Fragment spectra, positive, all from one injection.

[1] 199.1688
- large (over 30%): 69.0705 [C5H9+],74.0970,111.1166 [C8H15+]
- medium (10 to 30%): 100.0761,158.1541
- small (up to 10%): 67.9159,70.0736,72.0448,81.0701 [C6H9+],89.8962,117.9597
Interpretation: Ion C12H23O2+, likely [M+H]+ of C12H22O2; structure open. Confidence 0.96. Elutes at 668 s.

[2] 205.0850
- large (over 30%): 149.0229 [C8H5O3+]
- medium (10 to 30%): 57.0705 [C4H9+],87.0445 [C4H7O2+]
Interpretation: Ion formula C12H13O3+; adduct and structure open. Confidence 1.00. Elutes at 658 s.

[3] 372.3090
- large (over 30%): 67.0548,81.0703 [C6H9+],95.0858 [C7H11+],109.1015 [C8H13+],161.1323 [C12H17+],245.2250,263.2361 [C18H31O+]
- medium (10 to 30%): 69.0704,79.0549 [C6H7+],83.0860 [C6H11+],93.0704 [C7H9+],97.1015 [C7H13+],107.0859 [C8H11+],121.1014 [C9H13+],123.1169 [C9H15+],133.1012 [C10H13+],135.1169 [C10H15+],147.1168 [C11H15+],149.1325 [C11H17+],163.1481 [C12H19+],175.1483 [C13H19+],337.2739 [C21H37O3+]
Interpretation: Lipid MG 18:2 (C21H38O4, [M+NH4]+), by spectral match. Compound class: monoacylglycerol. Elutes at 651 s.

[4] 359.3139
- large (over 30%): 57.0706 [C4H9+],67.0548 [C5H7+],71.0860 [C5H11+],81.0703 [C6H9+],85.1015 [C6H13+],95.0858 [C7H11+],97.1015 [C7H13+],109.1013 [C8H13+],341.3027
- medium (10 to 30%): 55.0549 [C4H7+],69.0705 [C5H9+],83.0859 [C6H11+],111.1168 [C8H15+],123.1167 [C9H15+]
- small (up to 10%): 57.0341 [C3H5O+],137.1325 [C10H17+],285.2789 [C18H37O2+],342.3077
Interpretation: C21H42O4, seen as [M+H]+: MG 18:0. Branching and the place of the chain on the backbone are not determined. (monoacylglycerol). Elutes at 725 s.

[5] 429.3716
- large (over 30%): 429.3715 [precursor]
- medium (10 to 30%): 81.0704 [C6H9+],95.0858 [C7H11+],175.1115 [C12H15O+],393.3517 [C29H45+],411.3613 [C29H47O+]
- small (up to 10%): 109.1013 [C8H13+],113.9407,147.1164 [C11H15+],148.8174,159.1167 [C12H15+],163.1483 [C12H19+],412.3665,415.9109
Interpretation: Ion formula C29H49O2+; adduct and structure open. Class: Steroids and steroid derivatives. Confidence 0.99. Elutes at 648 s.

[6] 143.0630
- large (over 30%): 69.0452 [C3H5N2+],143.0630 [precursor]
- medium (10 to 30%): 75.0265 [C3H7S+]
- small (up to 10%): 53.0424,66.0758,75.1090,95.9921
Interpretation: Ion C6H11N2S+, likely [M+H]+ of C6H10N2S; structure open. Confidence 0.90. Elutes at 755 s.

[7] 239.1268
- large (over 30%): 59.0498 [C3H7O+],105.0335 [C7H5O+],163.0748 [C10H11O2+]
- small (up to 10%): 89.0599 [C4H9O2+],95.0860 [C7H11+],103.0753 [C5H11O2+],218.8025
Interpretation: Ion C13H19O4+, likely [M+H]+ of C13H18O4; structure open. Confidence 0.99. Elutes at 655 s.
Possible structures for C13H18O4 [M+H]+ (probability): 2-[2-(2-methoxyethoxy)ethoxy]-1-phenylethanone, COCCOCCOCC(=O)c1ccccc1 (0.14); 1-(2-hydroxypropoxy)propan-2-yl benzoate, CC(O)COCC(C)OC(=O)c1ccccc1 (0.09); other (0.77)

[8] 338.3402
- large (over 30%): 57.0706 [C4H9+],67.0548 [C5H7+],69.0704 [C5H9+],81.0703 [C6H9+],83.0859 [C6H11+],95.0857 [C7H11+],97.1014 [C7H13+],100.0759 [C5H10NO+],109.1012 [C8H13+],111.0806 [C7H11O+],111.1170 [C8H15+],114.0914 [C6H12NO+],121.1010 [C9H13+],135.1165 [C10H15+],149.1323 [C11H17+],303.3037 [C22H39+],338.3403 [precursor]
- medium (10 to 30%): 97.0650 [C6H9O+],107.0857 [C8H11+],123.1168 [C9H15+],163.1481 [C12H19+],321.3128
Interpretation: Ion formula C22H44NO+; adduct and structure open. Class: Fatty Acyls. Possibly formed in the source. Confidence 1.00. Elutes at 814 s.

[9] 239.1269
- large (over 30%): 59.0497 [C3H7O+],105.0335 [C7H5O+],163.0746 [C10H11O2+]
- small (up to 10%): 67.9204,78.0686,103.0753 [C5H11O2+]
Interpretation: Ion C13H19O4+, likely [M+H]+ of C13H18O4; structure open. Confidence 0.99. Elutes at 746 s.
Possible structures for C13H18O4 [M+H]+ (probability): 2-[2-(2-methoxyethoxy)ethoxy]-1-phenylethanone, COCCOCCOCC(=O)c1ccccc1 (0.14); 1-(2-hydroxypropoxy)propan-2-yl benzoate, CC(O)COCC(C)OC(=O)c1ccccc1 (0.09); other (0.77)

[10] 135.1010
- large (over 30%): 73.0653 [C4H9O+]
- medium (10 to 30%): 89.0599 [C4H9O2+]
Interpretation: Ion formula C6H15O3+; adduct and structure open. Class: Organooxygen compounds. Confidence 1.00. Elutes at 664 s.

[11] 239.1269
- large (over 30%): 59.0498 [C3H7O+],105.0336 [C7H5O+],163.0747 [C10H11O2+]
- medium (10 to 30%): 103.0754 [C5H11O2+],113.9383
- small (up to 10%): 90.0251,148.8179,184.8546
Interpretation: Ion C13H19O4+, likely [M+H]+ of C13H18O4; structure open. Confidence 0.97. Elutes at 756 s.
Possible structures for C13H18O4 [M+H]+ (probability): 2-[2-(2-methoxyethoxy)ethoxy]-1-phenylethanone, COCCOCCOCC(=O)c1ccccc1 (0.14); 1-(2-hydroxypropoxy)propan-2-yl benzoate, CC(O)COCC(C)OC(=O)c1ccccc1 (0.09); other (0.77)

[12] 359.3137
- large (over 30%): 57.0705 [C4H9+],67.0547 [C5H7+],71.0860 [C5H11+],81.0703 [C6H9+],85.1015 [C6H13+],95.0857 [C7H11+],97.1013 [C7H13+],109.1012 [C8H13+],341.3030
- medium (10 to 30%): 55.0549 [C4H7+],69.0704 [C5H9+],83.0859 [C6H11+],123.1166 [C9H15+]
- small (up to 10%): 57.0341 [C3H5O+],89.0601,111.1170 [C8H15+],137.1322 [C10H17+],285.2783 [C18H37O2+],342.3083
Interpretation: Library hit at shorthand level: MG 18:0 | C21H42O4 | [M+H]+. Compound class: monoacylglycerol. Elutes at 746 s.

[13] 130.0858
- large (over 30%): 84.0811 [C5H10N+],89.0599 [C4H9O2+],130.0862 [precursor]
- medium (10 to 30%): 73.0653 [C4H9O+],88.1125,113.9639
- small (up to 10%): 90.0270
Interpretation: Ion formula C6H12NO2+; adduct and structure open. Class: Carboxylic acids and derivatives. Confidence 1.00. Elutes at 677 s.

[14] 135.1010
- large (over 30%): 73.0653 [C4H9O+]
- medium (10 to 30%): 89.0600 [C4H9O2+]
Interpretation: Ion formula C6H15O3+; adduct and structure open. Class: Organooxygen compounds. Confidence 1.00. Elutes at 696 s.

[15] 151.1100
- large (over 30%): 73.0653 [C4H9O+],89.0601,135.1011
- medium (10 to 30%): 59.0497 [C3H7O+],93.0702 [C7H9+]
- small (up to 10%): 61.9012,72.9194,91.0545 [C7H7+],117.0912,133.1009 [C10H13+]
Interpretation: Ion formula C10H15O+; adduct and structure open. Confidence 0.92. Elutes at 785 s.

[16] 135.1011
- large (over 30%): 73.0653 [C4H9O+]
- medium (10 to 30%): 89.0600 [C4H9O2+]
- small (up to 10%): 59.0497 [C3H7O+]
Interpretation: Ion formula C6H15O3+; adduct and structure open. Class: Organooxygen compounds. Confidence 1.00. Elutes at 654 s.

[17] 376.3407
- large (over 30%): 57.0706,81.0703 [C6H9+],95.0857 [C7H11+],341.3038 [C21H41O3+]
- medium (10 to 30%): 67.0546,69.0703,71.0860 [C5H11+],83.0859 [C6H11+],85.1015 [C6H13+],97.1015 [C7H13+],109.1010 [C8H13+],123.1169 [C9H15+],285.2777 [C18H37O2+],342.3076
- small (up to 10%): 55.0549,111.1170 [C8H15+],137.1324 [C10H17+],148.8206,267.2673 [C18H35O+],291.6953
Interpretation: C21H42O4, [M+NH4]+: MG 18:0 or an isomer (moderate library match). Class: monoacylglycerol. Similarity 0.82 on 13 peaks. Elutes at 752 s.

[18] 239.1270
- large (over 30%): 59.0497 [C3H7O+],105.0333 [C7H5O+],163.0746 [C10H11O2+]
- medium (10 to 30%): 95.0857 [C7H11+]
- small (up to 10%): 52.0542,103.0751 [C5H11O2+]
Interpretation: Ion C13H19O4+, likely [M+H]+ of C13H18O4; structure open. Confidence 0.98. Elutes at 697 s.
Possible structures for C13H18O4 [M+H]+ (probability): 2-[2-(2-methoxyethoxy)ethoxy]-1-phenylethanone, COCCOCCOCC(=O)c1ccccc1 (0.14); 1-(2-hydroxypropoxy)propan-2-yl benzoate, CC(O)COCC(C)OC(=O)c1ccccc1 (0.09); other (0.77)

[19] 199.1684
- large (over 30%): 69.0703 [C5H9+],74.0967,111.1168 [C8H15+]
- medium (10 to 30%): 83.0858 [C6H11+],100.0759,117.0730,149.0229
- small (up to 10%): 63.9215,72.0447,119.9837,121.1007 [C9H13+],135.0831,158.1541,163.1332,177.0551
Interpretation: Ion C12H23O2+, likely [M+H]+ of C12H22O2; structure open. Confidence 0.94. Elutes at 646 s.

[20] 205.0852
- large (over 30%): 149.0228 [C8H5O3+]
- medium (10 to 30%): 57.0704 [C4H9+],87.0445 [C4H7O2+]
Interpretation: Ion formula C12H13O3+; adduct and structure open. Confidence 1.00. Elutes at 739 s.

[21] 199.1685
- large (over 30%): 69.0704 [C5H9+],74.0969,111.1169 [C8H15+]
- small (up to 10%): 57.0705 [C4H9+],81.0702 [C6H9+],83.0859 [C6H11+],92.0808,100.0761,148.8192,149.1216,159.9432
Interpretation: Ion C12H23O2+, likely [M+H]+ of C12H22O2; structure open. Confidence 0.95. Elutes at 657 s.

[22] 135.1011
- large (over 30%): 73.0653 [C4H9O+]
- medium (10 to 30%): 89.0601 [C4H9O2+]
- small (up to 10%): 59.0497 [C3H7O+]
Interpretation: Ion formula C6H15O3+; adduct and structure open. Class: Organooxygen compounds. Confidence 1.00. Elutes at 675 s.

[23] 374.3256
- large (over 30%): 67.0548,69.0705,81.0703 [C6H9+],83.0860 [C6H11+],95.0858 [C7H11+],97.1014 [C7H13+],109.1012 [C8H13+],121.1012 [C9H13+],135.1167 [C10H15+],149.1320 [C11H17+],247.2418 [C18H31+],265.2519 [C18H33O+],339.2887 [C21H39O3+]
- medium (10 to 30%): 57.0705,93.0701 [C7H9+],107.0859 [C8H11+],123.1166 [C9H15+],163.1478 [C12H19+],266.2553
- small (up to 10%): 55.0549,71.0861 [C5H11+],111.1170 [C8H15+]
Interpretation: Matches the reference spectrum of MG 18:1: C21H40O4, ion [M+NH4]+. The chain is known only by its carbons and double bonds. Compound class: monoacylglycerol. Elutes at 678 s.

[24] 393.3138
- large (over 30%): 268.1815 [C19H24O+•],393.3140 [precursor]
- medium (10 to 30%): 69.0704 [C5H9+],269.1860
- small (up to 10%): 83.0859 [C6H11+],109.1014 [C8H13+],149.0233,211.1481 [C16H19+],215.1433 [C15H19O+],267.1738 [C19H23O+]
Interpretation: Ion formula C28H41O+; adduct and structure open. Class: Steroids and steroid derivatives. Confidence 0.91. Elutes at 670 s.
Possible structures for C28H40O [M+H]+ (probability): CC(C)C(C)C=CC(C)C1CC=C2C3=C(CCC21C)C1(C)CCC(=O)C=C1CC3 (in silico) (0.10); other (0.90)

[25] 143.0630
- large (over 30%): 69.0453 [C3H5N2+],143.0632 [precursor]
- small (up to 10%): 64.0693,75.0265 [C3H7S+],91.0964
Interpretation: Ion C6H11N2S+, likely [M+H]+ of C6H10N2S; structure open. Confidence 0.90. Elutes at 712 s.
Possible structures for C6H10N2S [M+H]+ (probability): 2-pyrazol-1-ylpropane-2-thiol, CC(C)(S)n1cccn1 (0.08); 3-imidazol-1-ylpropane-1-thiol, SCCCn1ccnc1 (0.05); 1-imidazol-1-ylpropane-2-thiol, CC(S)Cn1ccnc1 (0.05); 2-imidazol-1-ylpropane-2-thiol, CC(C)(S)n1ccnc1 (0.04); other (0.78)

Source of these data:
The study covers: Bacteria, Fungi
MS platform: Q Exactive Plus
Setting: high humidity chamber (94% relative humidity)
Material: building material coupon swab
Study: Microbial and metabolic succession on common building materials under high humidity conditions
Keywords: metabolomics, built environment
